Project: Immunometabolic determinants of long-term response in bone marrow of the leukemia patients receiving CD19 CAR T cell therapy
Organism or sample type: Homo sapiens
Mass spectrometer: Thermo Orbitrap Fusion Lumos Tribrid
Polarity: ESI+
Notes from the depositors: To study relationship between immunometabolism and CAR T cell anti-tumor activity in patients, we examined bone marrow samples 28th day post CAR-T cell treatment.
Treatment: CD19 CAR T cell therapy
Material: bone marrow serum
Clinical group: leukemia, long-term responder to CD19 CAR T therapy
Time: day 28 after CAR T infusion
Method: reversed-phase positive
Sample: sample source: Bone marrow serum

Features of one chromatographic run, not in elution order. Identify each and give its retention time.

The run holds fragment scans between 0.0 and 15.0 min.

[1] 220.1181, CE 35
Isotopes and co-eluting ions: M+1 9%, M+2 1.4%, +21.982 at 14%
43.0177;1917 [C2H3O+] 57.0696;1167 [C4H9+] 59.0489;629 [C3H7O+] 67.0540;980 [C5H7+] 70.0284;1531 [C3H4NO+] 72.0441;1732 [C3H6NO+] 85.0645;1077 [C5H9O+] 90.0546;10000 [C3H8NO2+] 95.0488;814 [C6H7O+] 98.0233;1080 [C4H4NO2+] 116.0338;946 [C4H6NO3+ from *C(=O)NCCC(=O)O] 124.0753;1107 [C7H10NO+ (loss of C2H8O4)] 184.0963;521 [C9H14NO3+ (loss of 2 H2O)] 202.1070;568 [C9H16NO4+ (loss of H2O)]
ID: Level 2: pantothenic acid | C9H17NO5 | [M+H]+ | CC(C)(CO)C(O)C(=O)NCCC(=O)O. RT 334 s.

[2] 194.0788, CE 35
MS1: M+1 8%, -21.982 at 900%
58.0649;7769 [C3H8N+] 62.8918;1620 67.9459;4153 71.9755;1765 82.9416;2273 102.0754;1656 107.0487;5825 [C7H7O+ (loss of CH6NNaO2)] 111.9681;1981 135.0436;5605 [C8H7O2+ (loss of H6NNaO)] 138.1206;1926 169.9852;1656 194.0779;10000 [C8H13NNaO3+ (precursor)]
ID: Ion formula C8H13NNaO3+; adduct and structure open. This ion alone may not settle the call. RT 387 s.

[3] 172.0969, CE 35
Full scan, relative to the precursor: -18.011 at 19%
41.0384;1277 [C3H5+] 55.0540;323 [C4H7+] 58.0649;1061 [C3H8N+] 69.0332;5049 [C4H5O+] 70.0648;203 [C4H8N+ pyrrolinium (proline/pyrrolidine immonium)] 71.9290;345 89.9395;236 98.0597;214 [C5H8NO+ (loss of C3H6O2)] 98.0960;1003 [C6H12N+ (loss of C2H2O3)] 126.0909;10000 [C7H12NO+ (loss of CH2O2)]
ID: Putatively Levetiracetam acid (C8H13NO3, [M+H]+): CCC(C(=O)O)N1CCCC1=O. RT 385 s.

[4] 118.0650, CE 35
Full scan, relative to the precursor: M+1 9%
55.0540;276 65.0383;849 [C5H5+ (loss of C3H3N)] 72.0805;711 91.0539;10000 [C7H7+ (loss of HCN)] 118.0647;8823 [C8H8N+ (precursor)]
ID: Ion formula C8H8N+; adduct and structure open. RT 346 s.

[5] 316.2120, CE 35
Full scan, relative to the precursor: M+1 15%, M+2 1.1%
62.0597;480 [C2H8NO+] 81.0695;1085 [C6H9+] 84.0804;637 [C5H10N+] 102.0909;10000 [C5H12NO+] 115.0385;534 [C5H7O3+] 123.1163;1869 [C9H15+] 128.1065;396 316.2114;725 [C16H30NO5+ (precursor)]
ID: Ion C16H30NO5+, likely [M+H]+ of C16H29NO5; structure open. RT 369 s.
Ranked candidates for C16H29NO5 [M+H]+: 6% COC(=O)CCC(=O)OCCN1C(C)(C)CC(O)CC1(C)C; 3% CC1(C)CC(OC(=O)CCCC(=O)O)CC(C)(C)N1CCO (in silico); 3% COC(=O)CCC(=O)OC1CC(C)(C)N(CCO)C(C)(C)C1 (in silico); 88% other

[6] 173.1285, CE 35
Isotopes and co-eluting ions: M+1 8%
41.0384;842 [C3H5+] 42.0337;5190 [C2H4N+] 44.0493;2078 [C2H6N+] 67.0539;743 [C5H7+] 69.0696;1199 [C5H9+] 72.9368;1804 80.9924;891 86.0961;10000 [C5H12N+ (loss of C3H5NO2)] 90.9029;2383 90.9473;994 99.0029;1600 122.0189;2113 127.1226;1672 [C7H15N2+ (loss of CH2O2)] 173.1279;1708 [C8H17N2O2+ (precursor)]
ID: Ion C8H17N2O2+, likely [M+H]+ of C8H16N2O2; structure open. RT 337 s.

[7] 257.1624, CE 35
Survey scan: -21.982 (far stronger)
48.0495;205 67.0541;304 [C5H7+] 75.0258;734 93.0363;526 95.0852;221 [C7H11+] 118.0647;1235 [C8H8N+] 253.1208;213 257.1620;10000 [C14H22N2NaO+ (precursor)]
ID: Ion C14H22N2NaO+, likely [M+Na]+ of C14H22N2O; structure open. This ion alone may not settle the call. RT 384 s.

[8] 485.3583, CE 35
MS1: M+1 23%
72.0805;490 [C4H10N+] 81.0697;357 84.0442;358 84.0806;389 102.0545;235 102.0910;10000 [C5H12NO+] 123.1164;949 [C9H15+] 128.1066;362 184.1694;515 [C11H22NO+] 246.2841;231 284.8642;218 302.1959;828 [C15H28NO5+] 485.3578;1564 [C26H49N2O6+ (precursor)]
ID: Ion formula C26H49N2O6+; adduct and structure open. RT 344 s.

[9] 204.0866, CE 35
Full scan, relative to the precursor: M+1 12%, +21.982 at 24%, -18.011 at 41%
41.0384;415 [C3H5+] 43.0176;235 45.0333;420 [C2H5O+] 55.0176;1908 [C3H3O+] 58.0649;10000 [C3H8N+] 73.0281;1770 [C3H5O2+] 80.9447;308 101.0229;3284 [C4H5O3+] 104.0702;1200 [C4H10NO2+] 112.0752;498 139.9816;210 140.0701;1987 [C7H10NO2+ (loss of CH2O2 + H2O)]
ID: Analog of 2-(3-carboxypropanoylamino)-3-methylpentanoic acid (CCC(C)C(NC(=O)CCC(=O)O)C(=O)O); mass difference -28.0313, -C2H4. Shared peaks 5, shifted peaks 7. Formula C8H13NO5, [M+H]+. The formula is firmer than the structure. RT 326 s.

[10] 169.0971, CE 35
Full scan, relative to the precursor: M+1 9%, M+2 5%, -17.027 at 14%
41.0384;774 [C3H5+] 43.0177;873 [C2H3O+] 55.9342;1394 56.0492;1193 [C3H6N+] 56.9646;446 58.0649;10000 [C3H8N+] 81.0695;815 [C6H9+ (loss of C2H4N2O2)] 81.9446;760 84.0441;2050 [C4H6NO+ (loss of C4H7NO)] 96.0804;1564 [C6H10N+ (loss of C2H3NO2)] 114.9711;909 116.9658;545 117.9657;953 124.0753;984 [C7H10NO+ (loss of CH3NO)]
ID: Ion formula C8H13N2O2+; adduct and structure open. RT 333 s.

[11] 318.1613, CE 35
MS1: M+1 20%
58.0650;3403 [C3H8N+] 70.0650;1771 [C4H8N+] 72.0806;655 [C4H10N+] 84.0806;626 [C5H10N+] 179.0375;406 199.0498;340 [C11H7N2O2+] 205.0403;403 [C10H6FN2O2+] 205.0768;495 [C11H10FN2O+] 219.0562;856 [C11H8FN2O2+ (loss of C6H13N)] 221.0718;1217 [C11H10FN2O2+ (loss of C6H11N)] 233.0718;365 [C12H10FN2O2+ (loss of C5H11N)] 261.1030;7949 [C14H14FN2O2+ (loss of C3H7N)] 316.1448;319 318.1608;10000 [C17H21FN3O2+ (precursor)]
ID: Ion formula C17H21FN3O2+; adduct and structure open. Class: Quinolines and derivatives. May be an in-source fragment. RT 375 s.

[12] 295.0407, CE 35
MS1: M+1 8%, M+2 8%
70.0648;10000 [C4H8N+] 96.0804;2382 116.9658;1039 120.0804;628 153.9975;1400 [C2H4NO7+] 156.9968;801 [C2H5O8+] 168.0131;865 [C3H6NO7+] 170.0289;778 [C3H8NO7+] 194.0285;524 [C5H8NO7+] 195.0238;5034 [C4H7N2O7+] 213.0342;3123 [C4H9N2O8+ (loss of C4H2O2)] 222.0241;562 [C6H8NO8+ (loss of C2H3NO2)] 239.0500;2556 [C6H11N2O8+ (loss of C2O2)] 267.0450;4827 [C7H11N2O9+ (loss of CO)]
ID: Formula C8H10N2O10 ([M+H]+), rings plus double bonds: 5. No structure assigned. RT 322 s.

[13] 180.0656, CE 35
56.9645;1107 77.0382;1248 [C6H5+] 95.0488;2563 [C6H7O+ (loss of C3H3NO2)] 105.0331;10000 [C7H5O+ (loss of C2H5NO2)]
ID: Ion formula C9H10NO3+; adduct and structure open. RT 383 s.

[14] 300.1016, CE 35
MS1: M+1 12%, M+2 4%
59.0602;973 [C2H7N2+] 65.0383;3274 [C5H5+] 85.0758;789 [C4H9N2+] 92.0492;586 [C6H6N+] 93.0332;1569 [C6H5O+] 103.0863;710 [C4H11N2O+] 108.0441;5244 [C6H6NO+] 134.0598;10000 [C8H8NO+] 150.0547;367 156.0111;525 [C6H6NO2S+] 162.0659;753 [C8H8N3O+] 198.0217;5786 [C8H8NO3S+] 256.0750;320 300.1015;715 [C12H18N3O4S+ (precursor)]
ID: Ion C12H18N3O4S+, likely [M+H]+ of C12H17N3O4S; structure open. RT 370 s.

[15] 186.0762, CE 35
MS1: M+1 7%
41.0384;1295 [C3H5+] 43.0177;1229 [C2H3O+] 45.0333;801 [C2H5O+] 55.0176;3345 [C3H3O+] 55.9341;2969 56.9420;959 58.0649;10000 [C3H8N+] 59.9402;2676 84.0441;925 [C4H6NO+] 84.9594;2296 90.9475;966 100.9668;2423 112.0753;2111 [C6H10NO+ (loss of C2H2O3)] 140.0702;5679 [C7H10NO2+ (loss of CH2O2)]
ID: Ion formula C8H12NO4+; adduct and structure open. RT 328 s.

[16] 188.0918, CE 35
42.0337;1167 [C2H4N+] 70.0648;10000 [C4H8N+] 72.0805;5117 [C4H10N+] 78.9494;478 91.0539;1709 [C7H7+ (loss of CH7NO4)] 114.0909;4961 [C6H12NO+ (loss of C2H2O3)] 115.0538;1185 117.0694;445 118.0647;6860 142.0647;438 142.0859;4990 [C7H12NO2+ (loss of CH2O2)] 143.0725;941 144.0804;1080 146.0596;3628
ID: Ion C8H14NO4+, likely [M+H]+ of C8H13NO4; structure open. Class: Carboxylic acids and derivatives. RT 354 s.
Ranked candidates for C8H13NO4 [M+H]+: 7% CCC(C(=O)O)N1CCC(O)C1=O (in silico); 3% 2-[(2R,5R)-2,5-dimethyl-3-oxomorpholin-4-yl]acetic acid, CC1OCC(C)N(CC(=O)O)C1=O; 90% other

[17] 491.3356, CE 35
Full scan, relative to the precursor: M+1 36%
257.1621;10000 [C14H22N2NaO+]
ID: Ion C28H44N4NaO2+, likely [2M+Na]+ of C14H22N2O; structure open. This ion alone may not settle the call. RT 384 s.

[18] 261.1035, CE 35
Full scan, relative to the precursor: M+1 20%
69.0697;497 [C5H9+] 83.9902;293 84.9346;303 122.0397;749 [C7H5FN+] 150.0344;965 [C8H5FNO+] 151.0423;426 [C8H6FNO+•] 178.0298;751 [C9H5FNO2+ (loss of C5H9N)] 179.0374;1887 [C9H6FNO2+•] 193.0404;964 [C9H6FN2O2+ (loss of C5H8)] 200.0577;429 [C11H8N2O2+•] 205.0404;1221 [C10H6FN2O2+ (loss of C4H8)] 219.0561;1093 [C11H8FN2O2+ (loss of C3H6)] 221.0717;1470 [C11H10FN2O2+ (loss of C3H4)] 261.1030;10000 [C14H14FN2O2+ (precursor)]
ID: Ion formula C14H14FN2O2+; adduct and structure open. May be an in-source fragment. RT 377 s.

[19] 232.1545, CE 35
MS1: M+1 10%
60.0805;773 [C3H10N+] 85.0281;10000 [C4H5O2+] 173.0804;228 232.1538;318 [C11H22NO4+ (precursor)]
ID: Ion formula C11H22NO4+; adduct and structure open. Class: Fatty Acyls. RT 332 s.

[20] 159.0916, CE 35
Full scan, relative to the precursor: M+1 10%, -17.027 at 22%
55.9341;3772 71.9290;618 72.9368;2103 90.9473;481 91.0539;478 [C7H7+ (loss of C3H4N2)] 105.0695;790 [C8H9+ (loss of C2H2N2)] 114.9711;863 115.0538;4670 [C9H7+ (loss of CH4N2)] 116.0490;446 [C8H6N+ (loss of C2H5N)] 117.0568;5464 [C8H7N+•] 130.0647;4114 [C9H8N+ (loss of CH3N)] 132.0803;10000 [C9H10N+ (loss of HCN)] 142.0646;1527 [C10H8N+ (loss of NH3)] 159.0911;6719 [C10H11N2+ (precursor)]
ID: Ion C10H11N2+, likely [M+H]+ of C10H10N2; structure open. Class: Indoles and derivatives. RT 346 s.
Ranked candidates for C10H10N2 [M+H]+: 39% 1,2,3,4-tetrahydropyrrolo[2,3-b]indole, c1ccc2c3c([nH]c2c1)NCC3; 10% 3-(aziridin-2-yl)-1H-indole, c1ccc2c(C3CN3)c[nH]c2c1; 6% 2-(1H-indol-3-yl)ethanimine, N=CCc1c[nH]c2ccccc12; 45% other

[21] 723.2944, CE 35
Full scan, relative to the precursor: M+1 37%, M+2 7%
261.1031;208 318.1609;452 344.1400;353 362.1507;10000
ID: Ion formula C36H41F2N6O8+; adduct and structure open. RT 376 s.

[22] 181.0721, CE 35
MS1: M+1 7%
42.0337;3181 [C2H4N+] 56.0493;522 [C3H6N+] 67.0288;10000 [C3H3N2+] 69.0445;4380 [C3H5N2+] 83.0601;1403 [C4H7N2+ (loss of C3H2N2O2)] 96.0554;1212 [C4H6N3+ (loss of C3H3NO2)] 108.0554;2539 [C5H6N3+ (loss of C2H3NO2)] 110.0710;2477 [C5H8N3+ (loss of C2HNO2)] 122.0584;1725 [C5H6N4+•] 135.0663;1106 [C6H7N4+ (loss of CH2O2)] 137.0819;1818 [C6H9N4+ (loss of CO2)] 138.0659;1505 [C6H8N3O+ (loss of HNCO)] 163.0612;690 [C7H7N4O+ (loss of H2O)] 181.0718;6719 [C7H9N4O2+ (precursor)]
ID: [M+H]+, C7H8N4O2, Cn1cnc2c1c(=O)[nH]c(=O)n2C, Theobromine [level 2]. RT 333 s.

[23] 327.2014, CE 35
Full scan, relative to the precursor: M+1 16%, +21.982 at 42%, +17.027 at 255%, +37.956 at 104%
73.0283;235 81.9768;223 87.0437;394 89.0594;10000 [C4H9O2+ from *CCOCCO] 95.0486;300 98.9838;7812 124.0835;243 133.0855;5449 [C6H13O3+ from *CCOCCOCCO] 139.0193;216 174.9919;427 177.1115;747 [C8H17O4+ from *CCOCCOCCOCCO]
ID: C14H30O8, seen as [M+H]+; assigned to heptaethylene glycol, OCCOCCOCCOCCOCCOCCOCCO. RT 377 s.
Ranked candidates for C14H30O8 [M+H]+: 95% heptaethylene glycol, OCCOCCOCCOCCOCCOCCOCCO; 5% other

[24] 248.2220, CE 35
57.0696;1515 [C4H9+] 69.0695;526 [C5H9+] 70.0648;942 [C4H8N+] 88.0753;2103 [C4H10NO+] 106.0858;10000 [C4H12NO2+]
ID: Ion formula C13H30NO3+; adduct and structure open. RT 383 s.

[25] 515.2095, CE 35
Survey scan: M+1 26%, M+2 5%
70.0284;1864 [C3H4NO+] 72.0805;10000 [C4H10N+] 87.0549;1830 [C3H7N2O+] 129.1019;641 [C6H13N2O+] 169.0602;805 [C7H9N2O3+] 189.0502;821 [C6H9N2O5+] 214.0341;952 [C8H8NO6+] 214.1182;770 [C9H16N3O3+] 231.0609;956 240.1340;2517 [C11H18N3O3+] 248.0872;2966 [C8H14N3O6+] 268.1287;972 [C12H18N3O4+] 337.1498;657 [C15H21N4O5+] 382.1705;822
ID: Ion C20H31N6O10+, likely [M+H]+ of C20H30N6O10; structure open. RT 340 s.
Ranked candidates for C20H30N6O10 [M+H]+: 17% CC(C)C(NC(=O)CNC(=O)C1CCC(=O)N1)C(=O)NC(CC(N)=O)C(=O)NC(CC(=O)O)C(=O)O (in silico); 83% other

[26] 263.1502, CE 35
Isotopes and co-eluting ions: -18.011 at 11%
56.0493;1877 [C3H6N+] 69.0696;559 [C5H9+] 84.0805;231 92.0492;1307 [C6H6N+] 93.0570;4312 [C6H7N+•] 134.0709;641 [C7H8N3+] 135.0550;1095 [C7H7N2O+] 135.0789;301 147.0550;285 177.0769;10000 [C8H9N4O+ (loss of C5H10O)] 189.0769;460 [C9H9N4O+ (loss of C4H10O)] 196.0547;221 245.1397;1595 [C13H17N4O+ (loss of H2O)] 263.1502;489 [C13H19N4O2+ (precursor)]
ID: Ion C13H19N4O2+, likely [M+H]+ of C13H18N4O2; structure open. RT 383 s.

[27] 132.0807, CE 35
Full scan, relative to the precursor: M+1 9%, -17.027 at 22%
42.0337;503 [C2H4N+ (loss of C7H6)] 72.9368;670 79.0539;677 [C6H7+ (loss of C3H3N)] 86.0961;465 88.0039;685 90.0460;550 91.0539;540 [C7H7+ (loss of C2H3N)] 93.0569;731 [C6H7N+•] 95.0488;520 105.0695;1500 [C8H9+ (loss of HCN)] 115.0538;3083 [C9H7+ (loss of NH3)] 117.0569;6826 [C8H7N+•] 130.0647;789 132.0803;10000 [C9H10N+ (precursor)]
ID: Ion formula C9H10N+; adduct and structure open. May be an in-source fragment. RT 346 s.

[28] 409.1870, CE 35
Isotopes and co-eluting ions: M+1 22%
118.0647;241 132.0804;217 144.0805;508 [C10H10N+] 146.0596;2971 [C9H8NO+] 159.0912;454 [C10H11N2+] 188.0701;10000 [C11H10NO2+] 189.0733;221 205.0966;3867 [C11H13N2O2+]
ID: Ion formula C22H25N4O4+; adduct and structure open. RT 347 s.
Ranked candidates for C11H12N2O2 [2M+H]+: 30% Tryptophan, NC(Cc1c[nH]c2ccccc12)C(=O)O; 70% other

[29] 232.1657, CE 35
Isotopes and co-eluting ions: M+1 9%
46.0649;10000 [C2H8N+] 70.0647;370 72.0804;367 114.0909;790 [C6H12NO+] 142.0858;2006 [C7H12NO2+ (loss of C3H10N2O)] 170.0807;359
ID: Level 4: C10H21N3O3 | [M+H]+. RT 323 s.

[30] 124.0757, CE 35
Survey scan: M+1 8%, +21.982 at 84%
41.0384;2030 [C3H5+ (loss of C4H5NO)] 42.0337;1495 [C2H4N+ (loss of C5H6O)] 55.0176;585 [C3H3O+ (loss of C4H7N)] 56.0492;10000 [C3H6N+ (loss of C4H4O)] 68.0492;2869 [C4H6N+ (loss of C3H4O)] 69.0696;803 [C5H9+ (loss of C2HNO)] 79.0540;365 80.0492;635 [C5H6N+ (loss of C2H4O)] 81.0141;398 81.0462;430 96.0440;930 [C5H6NO+ (loss of C2H4)] 96.0804;7681 [C6H10N+ (loss of CO)] 112.0390;375 124.0753;1589 [C7H10NO+ (precursor)]
ID: Ion formula C7H10NO+; adduct and structure open. RT 344 s.
